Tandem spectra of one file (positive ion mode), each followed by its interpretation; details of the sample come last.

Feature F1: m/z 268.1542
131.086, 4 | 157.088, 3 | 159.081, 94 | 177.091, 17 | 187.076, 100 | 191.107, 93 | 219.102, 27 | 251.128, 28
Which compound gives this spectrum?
C14H22NO4+; most likely C14H18O4 as [M+NH4]+. No structure assigned. (p = 0.99). Observed at 548 s.
Assigned peaks: m/z 251.128 C14H19O4+ | m/z 219.102 C13H15O3+ | m/z 191.107 C12H15O2+ | m/z 187.076 C12H11O2+ | m/z 177.091 C11H13O2+ | m/z 159.081 C11H11O+

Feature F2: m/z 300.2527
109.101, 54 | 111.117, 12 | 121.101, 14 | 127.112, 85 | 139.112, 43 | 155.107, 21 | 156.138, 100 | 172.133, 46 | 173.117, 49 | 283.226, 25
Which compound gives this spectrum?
The ion is C17H34NO3+. (p = 0.99). Observed at 603 s.
Assigned peaks: m/z 283.226 C17H31O3+ | m/z 173.117 C9H17O3+ | m/z 172.133 C9H18NO2+ | m/z 156.138 C9H18NO+ | m/z 155.107 C9H15O2+ | m/z 139.112 C9H15O+ | m/z 127.112 C8H15O+ | m/z 121.101 C9H13+ | m/z 111.117 C8H15+ | m/z 109.101 C8H13+

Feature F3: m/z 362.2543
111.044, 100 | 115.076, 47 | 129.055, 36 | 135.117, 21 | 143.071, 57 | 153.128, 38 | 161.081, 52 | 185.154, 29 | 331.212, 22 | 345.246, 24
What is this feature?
C18H36NO6+; most likely C18H32O6 as [M+NH4]+. No structure assigned. Likely class: Fatty Acyls. (p = 0.98). Observed at 627 s.
Assigned peaks: m/z 331.212 C17H31O6+ | m/z 185.154 C11H21O2+ | m/z 161.081 C7H13O4+ | m/z 153.128 C10H17O+ | m/z 143.071 C7H11O3+ | m/z 135.117 C10H15+ | m/z 129.055 C6H9O3+ | m/z 115.076 C6H11O2+ | m/z 111.044 C6H7O2+

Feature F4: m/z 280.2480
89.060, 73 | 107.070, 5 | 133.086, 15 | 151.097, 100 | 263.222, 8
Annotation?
C14H34NO4+; most likely C14H30O4 as [M+NH4]+. No structure assigned. Likely class: Organooxygen compounds. (p = 0.99). Observed at 569 s.
Assigned peaks: m/z 263.222 C14H31O4+ | m/z 151.097 C6H15O4+ | m/z 107.070 C4H11O3+
Structure candidates for C14H30O4 [M+NH4]+, most likely first: 2-[2-(2-octoxyethoxy)ethoxy]ethanol, CCCCCCCCOCCOCCOCCO, p=0.43 | other, p=0.57

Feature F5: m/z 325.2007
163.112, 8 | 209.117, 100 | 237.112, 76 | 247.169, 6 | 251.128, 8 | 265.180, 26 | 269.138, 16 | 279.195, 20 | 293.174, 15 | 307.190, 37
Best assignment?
The ion is C18H29O5+. (p = 0.97). Observed at 584 s.
Assigned peaks: m/z 307.190 C18H27O4+ | m/z 293.174 C17H25O4+ | m/z 279.195 C17H27O3+ | m/z 269.138 C14H21O5+ | m/z 265.180 C16H25O3+ | m/z 251.128 C14H19O4+ | m/z 247.169 C16H23O2+ | m/z 237.112 C13H17O4+ | m/z 209.117 C12H17O3+ | m/z 163.112 C11H15O+

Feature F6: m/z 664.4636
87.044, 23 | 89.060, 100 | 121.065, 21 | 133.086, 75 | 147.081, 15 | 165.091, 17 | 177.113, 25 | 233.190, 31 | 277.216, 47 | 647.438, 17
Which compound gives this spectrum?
Level 3: related to the [M+NH4]+ ion of Nonoxynol-9, CCCCCCCCCc1ccc(OCCOCCOCCOCCOCCOCCOCCOCCOCCO)cc1, with +CH2O (+30.0106 Da). Formula C34H62O11, [M+NH4]+. Treat the relationship as a lead only. Observed at 621 s.
Assigned peaks: m/z 647.438 C34H63O11+ | m/z 277.216 C18H29O2+ | m/z 177.113 C8H17O4+ | m/z 165.091 C10H13O2+ | m/z 147.081 C10H11O+ | m/z 133.086 C6H13O3+ | m/z 121.065 C8H9O+ | m/z 89.060 C4H9O2+ | m/z 87.044 C4H7O2+

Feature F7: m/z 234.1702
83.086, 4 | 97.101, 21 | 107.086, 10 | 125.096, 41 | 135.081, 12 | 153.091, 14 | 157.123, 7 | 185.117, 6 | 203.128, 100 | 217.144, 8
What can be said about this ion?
The ion is C11H24NO4+. Likely class: Fatty Acyls. (p = 1.00). Observed at 556 s.
Assigned peaks: m/z 217.144 C11H21O4+ | m/z 203.128 C10H19O4+ | m/z 185.117 C10H17O3+ | m/z 157.123 C9H17O2+ | m/z 153.091 C9H13O2+ | m/z 135.081 C9H11O+ | m/z 125.096 C8H13O+ | m/z 107.086 C8H11+ | m/z 97.101 C7H13+ | m/z 83.086 C6H11+

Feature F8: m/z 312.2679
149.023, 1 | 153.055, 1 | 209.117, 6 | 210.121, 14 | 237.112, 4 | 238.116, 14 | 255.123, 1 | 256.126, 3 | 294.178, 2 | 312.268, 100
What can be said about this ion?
Unknown. Observed at 557 s.

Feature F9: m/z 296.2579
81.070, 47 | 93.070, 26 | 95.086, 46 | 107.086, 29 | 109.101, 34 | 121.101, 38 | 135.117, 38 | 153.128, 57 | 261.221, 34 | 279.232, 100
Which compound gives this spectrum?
The ion is C18H34NO2+. (p = 1.00). Observed at 619 s.
Assigned peaks: m/z 279.232 C18H31O2+ | m/z 261.221 C18H29O+ | m/z 153.128 C10H17O+ | m/z 135.117 C10H15+ | m/z 121.101 C9H13+ | m/z 109.101 C8H13+ | m/z 107.086 C8H11+ | m/z 95.086 C7H11+ | m/z 93.070 C7H9+ | m/z 81.070 C6H9+

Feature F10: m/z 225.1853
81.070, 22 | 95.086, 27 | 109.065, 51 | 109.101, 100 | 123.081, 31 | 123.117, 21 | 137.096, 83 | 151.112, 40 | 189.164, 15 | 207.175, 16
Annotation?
C14H25O2+; most likely C14H24O2 as [M+H]+. No structure assigned. (p = 0.85). Observed at 571 s.
Assigned peaks: m/z 207.175 C14H23O+ | m/z 189.164 C14H21+ | m/z 151.112 C10H15O+ | m/z 137.096 C9H13O+ | m/z 123.117 C9H15+ | m/z 123.081 C8H11O+ | m/z 109.101 C8H13+ | m/z 109.065 C7H9O+ | m/z 95.086 C7H11+ | m/z 81.070 C6H9+

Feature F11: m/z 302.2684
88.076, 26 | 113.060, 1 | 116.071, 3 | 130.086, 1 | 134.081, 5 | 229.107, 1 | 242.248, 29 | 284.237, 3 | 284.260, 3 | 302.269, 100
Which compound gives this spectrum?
The ion is C17H36NO3+. Likely class: Carboxylic acids and derivatives. (p = 1.00). Observed at 557 s.
Assigned peaks: m/z 302.269 C17H36NO3+ (precursor) | m/z 284.260 C17H34NO2+ | m/z 242.248 C15H32NO+ | m/z 134.081 C5H12NO3+ | m/z 116.071 C5H10NO2+ | m/z 88.076 C4H10NO+

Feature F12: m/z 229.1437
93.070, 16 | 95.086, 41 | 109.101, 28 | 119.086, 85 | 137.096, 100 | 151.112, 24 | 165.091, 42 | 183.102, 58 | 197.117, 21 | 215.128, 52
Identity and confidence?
C12H21O4+; most likely C12H20O4 as [M+H]+. No structure assigned. Likely class: Fatty Acyls. (p = 0.96). Observed at 560 s.
Assigned peaks: m/z 215.128 C11H19O4+ | m/z 197.117 C11H17O3+ | m/z 183.102 C10H15O3+ | m/z 165.091 C10H13O2+ | m/z 151.112 C10H15O+ | m/z 137.096 C9H13O+ | m/z 119.086 C9H11+ | m/z 109.101 C8H13+ | m/z 95.086 C7H11+ | m/z 93.070 C7H9+

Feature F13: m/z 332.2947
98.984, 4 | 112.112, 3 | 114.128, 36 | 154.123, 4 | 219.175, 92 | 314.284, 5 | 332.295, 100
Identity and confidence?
The ion is C22H38NO+. (p = 1.00). Observed at 567 s.
Assigned peaks: m/z 332.295 C22H38NO+ (precursor) | m/z 314.284 C22H36N+ | m/z 219.175 C15H23O+ | m/z 114.128 C7H16N+

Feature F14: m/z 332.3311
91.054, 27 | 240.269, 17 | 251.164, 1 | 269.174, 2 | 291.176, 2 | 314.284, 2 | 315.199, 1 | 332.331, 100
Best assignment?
[M]+ of C23H42N: Benzyl-dimethyl-tetradecylammonium, CCCCCCCCCCCCCC[N+](C)(C)Cc1ccccc1, or an isomer much like it. Likely class: Benzene and substituted derivatives. (p = 0.97). Observed at 617 s.
Assigned peaks: m/z 332.331 C23H42N+ (precursor) | m/z 240.269 C16H34N+ | m/z 91.054 C7H7+
Structure candidates for C23H42N [M]+, most likely first: Benzyl-dimethyl-tetradecylammonium, CCCCCCCCCCCCCC[N+](C)(C)Cc1ccccc1, p=0.97 | other, p=0.03

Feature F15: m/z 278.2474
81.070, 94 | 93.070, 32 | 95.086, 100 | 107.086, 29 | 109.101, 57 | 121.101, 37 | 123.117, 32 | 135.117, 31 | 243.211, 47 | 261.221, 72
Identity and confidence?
The ion is C18H32NO+. (p = 0.96). Observed at 619 s.
Assigned peaks: m/z 261.221 C18H29O+ | m/z 243.211 C18H27+ | m/z 135.117 C10H15+ | m/z 123.117 C9H15+ | m/z 121.101 C9H13+ | m/z 109.101 C8H13+ | m/z 107.086 C8H11+ | m/z 95.086 C7H11+ | m/z 93.070 C7H9+ | m/z 81.070 C6H9+

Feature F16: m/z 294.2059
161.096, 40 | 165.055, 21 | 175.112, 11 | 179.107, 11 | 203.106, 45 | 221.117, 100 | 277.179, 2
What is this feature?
The ion is C17H28NO3+. Likely class: Benzene and substituted derivatives. (p = 1.00). Observed at 621 s.
Assigned peaks: m/z 221.117 C13H17O3+ | m/z 179.107 C11H15O2+ | m/z 175.112 C12H15O+ | m/z 165.055 C9H9O3+ | m/z 161.096 C11H13O+

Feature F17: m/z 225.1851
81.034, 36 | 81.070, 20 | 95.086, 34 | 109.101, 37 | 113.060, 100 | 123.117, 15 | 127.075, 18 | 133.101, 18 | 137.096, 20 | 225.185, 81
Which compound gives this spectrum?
The ion is C14H25O2+. (p = 1.00). Observed at 612 s.
Assigned peaks: m/z 225.185 C14H25O2+ (precursor) | m/z 137.096 C9H13O+ | m/z 127.075 C7H11O2+ | m/z 123.117 C9H15+ | m/z 113.060 C6H9O2+ | m/z 109.101 C8H13+ | m/z 95.086 C7H11+ | m/z 81.070 C6H9+ | m/z 81.034 C5H5O+

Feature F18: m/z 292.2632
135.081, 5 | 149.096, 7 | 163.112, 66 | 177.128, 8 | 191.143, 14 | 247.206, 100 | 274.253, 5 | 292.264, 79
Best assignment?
The ion is C19H34NO+. Likely class: Benzene and substituted derivatives. (p = 1.00). Observed at 549 s.
Assigned peaks: m/z 292.264 C19H34NO+ (precursor) | m/z 274.253 C19H32N+ | m/z 247.206 C17H27O+ | m/z 191.143 C13H19O+ | m/z 177.128 C12H17O+ | m/z 163.112 C11H15O+ | m/z 149.096 C10H13O+ | m/z 135.081 C9H11O+

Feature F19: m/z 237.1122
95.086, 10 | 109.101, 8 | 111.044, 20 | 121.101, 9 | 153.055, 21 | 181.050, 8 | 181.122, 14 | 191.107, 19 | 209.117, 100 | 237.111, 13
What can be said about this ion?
The ion is C13H17O4+. (p = 0.99). Observed at 607 s.
Assigned peaks: m/z 237.111 C13H17O4+ (precursor) | m/z 209.117 C12H17O3+ | m/z 191.107 C12H15O2+ | m/z 181.122 C11H17O2+ | m/z 181.050 C9H9O4+ | m/z 153.055 C8H9O3+ | m/z 121.101 C9H13+ | m/z 111.044 C6H7O2+ | m/z 109.101 C8H13+ | m/z 95.086 C7H11+

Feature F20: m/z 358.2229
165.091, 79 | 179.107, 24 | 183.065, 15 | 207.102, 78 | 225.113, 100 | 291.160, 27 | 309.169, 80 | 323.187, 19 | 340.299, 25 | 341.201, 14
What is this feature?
C18H32NO6+; most likely C18H28O6 as [M+NH4]+. No structure assigned. (p = 0.98). Observed at 561 s.
Assigned peaks: m/z 323.187 C18H27O5+ | m/z 309.169 C17H25O5+ | m/z 291.160 C17H23O4+ | m/z 225.113 C12H17O4+ | m/z 183.065 C9H11O4+ | m/z 179.107 C11H15O2+ | m/z 165.091 C10H13O2+

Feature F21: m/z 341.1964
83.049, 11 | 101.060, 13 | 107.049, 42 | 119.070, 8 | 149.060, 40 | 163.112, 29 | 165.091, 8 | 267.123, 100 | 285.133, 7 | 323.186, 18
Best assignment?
The ion is C18H29O6+. (p = 0.98). Observed at 560 s.
Assigned peaks: m/z 323.186 C18H27O5+ | m/z 285.133 C14H21O6+ | m/z 267.123 C14H19O5+ | m/z 165.091 C10H13O2+ | m/z 163.112 C11H15O+ | m/z 149.060 C9H9O2+ | m/z 119.070 C5H11O3+ | m/z 107.049 C7H7O+ | m/z 101.060 C5H9O2+ | m/z 83.049 C5H7O+

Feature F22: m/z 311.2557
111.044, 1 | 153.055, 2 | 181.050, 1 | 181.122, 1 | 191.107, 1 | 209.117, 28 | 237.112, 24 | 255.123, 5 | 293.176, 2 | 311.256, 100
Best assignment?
Unknown. Observed at 558 s.

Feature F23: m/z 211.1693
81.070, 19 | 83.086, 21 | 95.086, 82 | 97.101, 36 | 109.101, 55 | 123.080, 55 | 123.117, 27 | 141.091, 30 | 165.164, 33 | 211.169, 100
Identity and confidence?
C13H23O2+; most likely C13H22O2 as [M+H]+. No structure assigned. (p = 0.99). Observed at 604 s.
Assigned peaks: m/z 211.169 C13H23O2+ (precursor) | m/z 165.164 C12H21+ | m/z 141.091 C8H13O2+ | m/z 123.117 C9H15+ | m/z 123.080 C8H11O+ | m/z 109.101 C8H13+ | m/z 97.101 C7H13+ | m/z 95.086 C7H11+ | m/z 83.086 C6H11+ | m/z 81.070 C6H9+

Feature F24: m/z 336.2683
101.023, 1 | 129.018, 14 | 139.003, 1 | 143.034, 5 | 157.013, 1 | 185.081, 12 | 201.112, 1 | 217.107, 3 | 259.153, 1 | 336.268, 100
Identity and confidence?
Not annotated. Observed at 584 s.

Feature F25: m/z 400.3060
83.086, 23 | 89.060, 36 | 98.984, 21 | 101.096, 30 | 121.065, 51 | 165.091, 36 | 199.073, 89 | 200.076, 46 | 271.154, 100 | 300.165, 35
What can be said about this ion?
C22H42NO5+; most likely C22H38O5 as [M+NH4]+. No structure assigned. Likely class: Benzene and substituted derivatives. (p = 0.99). Observed at 625 s.
Assigned peaks: m/z 271.154 C14H23O5+ | m/z 165.091 C10H13O2+ | m/z 121.065 C8H9O+ | m/z 101.096 C6H13O+ | m/z 83.086 C6H11+
Structure candidates for C22H38O5 [M+NH4]+, most likely first: Triton X-45(n=4), CC(C)(C)CC(C)(C)c1ccc(OCCOCCOCCOCCO)cc1, p=0.44 | other, p=0.56

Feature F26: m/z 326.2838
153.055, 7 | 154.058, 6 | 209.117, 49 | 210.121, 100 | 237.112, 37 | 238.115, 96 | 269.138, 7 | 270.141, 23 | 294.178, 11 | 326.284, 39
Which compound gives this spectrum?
Unassigned. Observed at 605 s.

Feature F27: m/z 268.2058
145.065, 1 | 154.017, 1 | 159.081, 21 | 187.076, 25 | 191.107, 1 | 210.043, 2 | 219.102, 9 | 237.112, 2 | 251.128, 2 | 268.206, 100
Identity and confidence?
Unknown. Observed at 551 s.

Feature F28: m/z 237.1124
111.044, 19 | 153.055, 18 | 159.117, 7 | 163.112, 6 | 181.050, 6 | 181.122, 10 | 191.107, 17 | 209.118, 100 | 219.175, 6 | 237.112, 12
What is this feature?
The ion is C13H17O4+. (p = 0.99) Possibly an in-source product of F22. Observed at 555 s.
Assigned peaks: m/z 237.112 C13H17O4+ (precursor) | m/z 209.118 C12H17O3+ | m/z 191.107 C12H15O2+ | m/z 181.122 C11H17O2+ | m/z 181.050 C9H9O4+ | m/z 163.112 C11H15O+ | m/z 159.117 C12H15+ | m/z 153.055 C8H9O3+ | m/z 111.044 C6H7O2+

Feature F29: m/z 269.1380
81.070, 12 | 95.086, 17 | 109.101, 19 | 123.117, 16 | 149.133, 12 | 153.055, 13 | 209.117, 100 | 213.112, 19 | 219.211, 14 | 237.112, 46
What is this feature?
The ion is C14H21O5+. (p = 0.98). Observed at 607 s.
Assigned peaks: m/z 237.112 C13H17O4+ | m/z 213.112 C11H17O4+ | m/z 209.117 C12H17O3+ | m/z 153.055 C8H9O3+ | m/z 149.133 C11H17+ | m/z 123.117 C9H15+ | m/z 109.101 C8H13+ | m/z 95.086 C7H11+ | m/z 81.070 C6H9+

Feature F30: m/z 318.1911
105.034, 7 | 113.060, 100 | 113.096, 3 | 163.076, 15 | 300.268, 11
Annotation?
C15H28NO6+; most likely C15H24O6 as [M+NH4]+. No structure assigned. (p = 0.91). Observed at 564 s.
Assigned peaks: m/z 163.076 C10H11O2+ | m/z 113.060 C6H9O2+ | m/z 105.034 C7H5O+

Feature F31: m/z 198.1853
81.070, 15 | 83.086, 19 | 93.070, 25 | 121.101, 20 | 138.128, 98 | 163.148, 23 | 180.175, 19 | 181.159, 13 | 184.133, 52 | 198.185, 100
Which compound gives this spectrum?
The ion is C12H24NO+. (p = 1.00). Observed at 550 s.
Assigned peaks: m/z 198.185 C12H24NO+ (precursor) | m/z 181.159 C12H21O+ | m/z 180.175 C12H22N+ | m/z 163.148 C12H19+ | m/z 138.128 C9H16N+ | m/z 121.101 C9H13+ | m/z 93.070 C7H9+ | m/z 83.086 C6H11+ | m/z 81.070 C6H9+

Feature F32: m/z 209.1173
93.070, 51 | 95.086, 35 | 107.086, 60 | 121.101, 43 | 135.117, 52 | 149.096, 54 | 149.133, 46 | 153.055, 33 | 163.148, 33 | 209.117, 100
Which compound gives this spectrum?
The ion is C12H17O3+. (p = 1.00) Co-elutes with F26, which gives this ion as a fragment: possibly formed in the source. Observed at 607 s.
Assigned peaks: m/z 209.117 C12H17O3+ (precursor) | m/z 153.055 C8H9O3+ | m/z 149.096 C10H13O+ | m/z 135.117 C10H15+ | m/z 121.101 C9H13+ | m/z 107.086 C8H11+ | m/z 95.086 C7H11+ | m/z 93.070 C7H9+

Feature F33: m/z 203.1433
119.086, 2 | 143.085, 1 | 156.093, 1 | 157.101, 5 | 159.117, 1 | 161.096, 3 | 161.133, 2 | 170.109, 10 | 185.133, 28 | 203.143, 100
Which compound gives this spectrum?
The ion is C14H19O+. (p = 1.00). Observed at 623 s.
Assigned peaks: m/z 203.143 C14H19O+ (precursor) | m/z 185.133 C14H17+ | m/z 170.109 C13H14+• | m/z 161.133 C12H17+ | m/z 161.096 C11H13O+ | m/z 157.101 C12H13+ | m/z 119.086 C9H11+

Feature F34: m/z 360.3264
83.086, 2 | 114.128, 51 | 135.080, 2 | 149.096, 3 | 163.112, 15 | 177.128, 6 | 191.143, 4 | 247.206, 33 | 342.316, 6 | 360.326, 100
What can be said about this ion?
C24H42NO+; most likely C24H41NO as [M+H]+. No structure assigned. (p = 0.73). Observed at 592 s.
Assigned peaks: m/z 360.326 C24H42NO+ (precursor) | m/z 342.316 C24H40N+ | m/z 247.206 C17H27O+ | m/z 191.143 C13H19O+ | m/z 177.128 C12H17O+ | m/z 163.112 C11H15O+ | m/z 149.096 C10H13O+ | m/z 135.080 C9H11O+ | m/z 114.128 C7H16N+ | m/z 83.086 C6H11+

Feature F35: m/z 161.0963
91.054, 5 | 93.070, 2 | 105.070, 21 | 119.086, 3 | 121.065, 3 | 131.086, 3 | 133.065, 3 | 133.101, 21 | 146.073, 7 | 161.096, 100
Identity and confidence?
Level 3: related to the [M+H]+ ion of 4-Phenyl-3-buten-2-one, CC(=O)C=Cc1ccccc1, with +CH2 (+14.0157 Da). So [M+H]+ of C11H12O. Likely change: one more CH2 (methylated form or homolog). The link is tentative. Observed at 623 s.
Assigned peaks: m/z 161.096 C11H13O+ (precursor) | m/z 146.073 C10H10O+• | m/z 133.101 C10H13+ | m/z 131.086 C10H11+ | m/z 121.065 C8H9O+ | m/z 119.086 C9H11+ | m/z 105.070 C8H9+ | m/z 93.070 C7H9+ | m/z 91.054 C7H7+

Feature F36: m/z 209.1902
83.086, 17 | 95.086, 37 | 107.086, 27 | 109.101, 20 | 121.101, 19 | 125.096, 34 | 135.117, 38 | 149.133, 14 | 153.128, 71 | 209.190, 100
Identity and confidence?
The ion is C14H25O+. (p = 1.00). Observed at 564 s.
Assigned peaks: m/z 209.190 C14H25O+ (precursor) | m/z 153.128 C10H17O+ | m/z 149.133 C11H17+ | m/z 135.117 C10H15+ | m/z 125.096 C8H13O+ | m/z 121.101 C9H13+ | m/z 109.101 C8H13+ | m/z 107.086 C8H11+ | m/z 95.086 C7H11+ | m/z 83.086 C6H11+

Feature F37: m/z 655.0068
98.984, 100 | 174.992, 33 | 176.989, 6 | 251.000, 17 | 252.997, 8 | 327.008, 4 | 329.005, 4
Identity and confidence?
No annotation. Observed at 561 s.

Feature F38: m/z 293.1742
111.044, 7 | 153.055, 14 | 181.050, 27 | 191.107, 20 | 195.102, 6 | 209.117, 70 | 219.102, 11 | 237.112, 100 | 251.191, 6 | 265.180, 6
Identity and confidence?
The ion is C17H25O4+. (p = 0.99). Observed at 606 s.
Assigned peaks: m/z 265.180 C16H25O3+ | m/z 237.112 C13H17O4+ | m/z 219.102 C13H15O3+ | m/z 209.117 C12H17O3+ | m/z 195.102 C11H15O3+ | m/z 191.107 C12H15O2+ | m/z 181.050 C9H9O4+ | m/z 153.055 C8H9O3+ | m/z 111.044 C6H7O2+

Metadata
Source given for the study: environmental samples
Acquired on: Q-Exactive
Preparation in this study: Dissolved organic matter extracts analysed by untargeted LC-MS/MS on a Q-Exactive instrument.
Method: Q-Exactive LC-MS/MS
Material: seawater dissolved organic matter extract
Data set: DOM Scripps Pier - 02162016
